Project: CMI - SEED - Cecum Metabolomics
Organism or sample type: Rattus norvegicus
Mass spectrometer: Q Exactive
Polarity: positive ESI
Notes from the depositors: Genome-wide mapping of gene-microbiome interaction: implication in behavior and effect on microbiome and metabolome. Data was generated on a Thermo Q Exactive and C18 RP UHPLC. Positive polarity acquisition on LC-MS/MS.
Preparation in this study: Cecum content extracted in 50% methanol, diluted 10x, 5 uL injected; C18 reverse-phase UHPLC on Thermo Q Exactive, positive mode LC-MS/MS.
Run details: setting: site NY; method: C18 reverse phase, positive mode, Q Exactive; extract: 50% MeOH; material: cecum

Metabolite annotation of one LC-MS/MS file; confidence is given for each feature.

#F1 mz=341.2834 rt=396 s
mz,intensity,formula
81.0700,12,C6H9+
109.1010,15,C8H13+
121.1008,15,C9H13+
133.1005,7,C10H13+
135.1163,15,C10H15+
149.1323,12,C11H17+
159.1172,13,C12H15+
161.1319,7,C12H17+
189.1632,10,C14H21+
213.1632,15,C16H21+
227.1793,13,C17H23+
323.2723,74,C24H35+ (loss of H2O)
324.2769,13,
341.2834,100,precursor
Assignment: Composition C24H37O+; not identified further. Likely class: Steroids and steroid derivatives.
Chance of each structure: CC(CCC=O)C1CCC2C3CCC4CC(O)CCC4(C)C3=CCC12C as [M+H-H2O]+: 0.04 | CC(=O)CCCC1CCC2C3CC=C4CC(O)CCC4(C)C3CCC12C as [M+H-H2O]+: 0.03 | Lithocholic acid, CC(CCC(=O)O)C1CCC2C3CCC4CC(O)CCC4(C)C3CCC12C as [M+H-2H2O]+: 0.03 | not listed: 0.90

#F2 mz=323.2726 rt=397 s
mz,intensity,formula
81.0698,6,C6H9+
95.0855,6,C7H11+
109.1008,5,C8H13+
121.1012,6,C9H13+
133.1007,4,C10H13+
135.1164,4,C10H15+
149.1326,4,C11H17+
159.1171,5,C12H15+
161.1321,10,C12H17+
187.1482,5,C14H19+
213.1635,14,C16H21+
215.1792,6,C16H23+
227.1791,11,C17H23+ (loss of C7H12)
323.2730,100,precursor
Assignment: Composition C24H35+; not identified further.

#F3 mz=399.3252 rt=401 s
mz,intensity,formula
81.0700,27,C6H9+
83.0855,12,C6H11+
95.0854,28,C7H11+
109.1009,23,C8H13+
121.1008,22,C9H13+
133.1009,13,C10H13+
135.1162,43,C10H15+
147.1167,30,C11H15+
149.1322,14,C11H17+
161.1322,44,C12H17+
163.1480,12,C12H19+
203.1795,12,C15H23+
215.1795,28,C16H23+
399.3245,100,precursor
Assignment: Composition C27H43O2+; not identified further. Likely class: Steroids and steroid derivatives.

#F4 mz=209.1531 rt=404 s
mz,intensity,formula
67.0546,10,C5H7+
81.0698,23,C6H9+
84.9596,46,
93.0697,36,C7H9+
95.0854,100,C7H11+
107.0853,49,C8H11+
109.1010,24,C8H13+
117.9593,37,
121.1007,10,C9H13+ (loss of C4H8O2)
149.0596,10,
149.1323,93,C11H17+ (loss of C2H4O2)
173.1325,14,C13H17+ (loss of 2 H2O)
191.1423,32,C13H19O+ (loss of H2O)
209.1536,47,precursor
Assignment: Composition C13H21O2+; not identified further.

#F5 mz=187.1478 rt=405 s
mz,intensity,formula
83.0856,5,C6H11+
88.0215,26,
97.0701,5,
122.9639,7,
131.0854,31,C10H11+ (loss of C4H8)
145.1005,29,C11H13+ (loss of C3H6)
159.1166,5,C12H15+ (loss of C2H4)
187.1476,100,precursor
Assignment: Composition C14H19+; not identified further.

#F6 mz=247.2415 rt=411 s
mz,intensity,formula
69.0701,10,C5H9+
79.0544,7,C6H7+
81.0699,27,C6H9+
93.0698,27,C7H9+
95.0854,26,C7H11+
107.0854,25,C8H11+
109.1012,21,C8H13+
121.1011,38,C9H13+
135.1167,39,C10H15+
149.1325,37,C11H17+ (loss of C7H14)
163.1479,27,C12H19+ (loss of C6H12)
177.1632,7,C13H21+ (loss of C5H10)
191.1790,6,C14H23+ (loss of C4H8)
247.2417,100,precursor
Assignment: Composition C18H31+; not identified further.

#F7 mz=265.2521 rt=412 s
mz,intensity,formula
55.0547,30,C4H7+
57.0702,26,C4H9+
69.0701,63,C5H9+
81.0699,46,C6H9+
83.0856,45,C6H11+
95.0853,49,C7H11+
97.1010,49,C7H13+
109.1010,25,C8H13+
121.1009,25,C9H13+
123.1165,18,C9H15+
135.1168,22,C10H15+
149.1322,23,C11H17+
247.2415,39,C18H31+ (loss of H2O)
265.2520,100,precursor
Assignment: C18H34O2, seen as [M+H-H2O]+: FA 18:1.

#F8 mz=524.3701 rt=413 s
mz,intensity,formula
60.0812,10,C3H10N+
86.0963,21,C5H12N+
104.1068,100,C5H14NO+
125.0000,3,
184.0731,97,C5H15NO4P+
185.0766,3,
506.3628,4,
524.3698,5,precursor
Assignment: Fragments are those of a lysophosphatidylcholine. Mass fits LPC 18:0, C26H54NO7P, as [M+H]+.
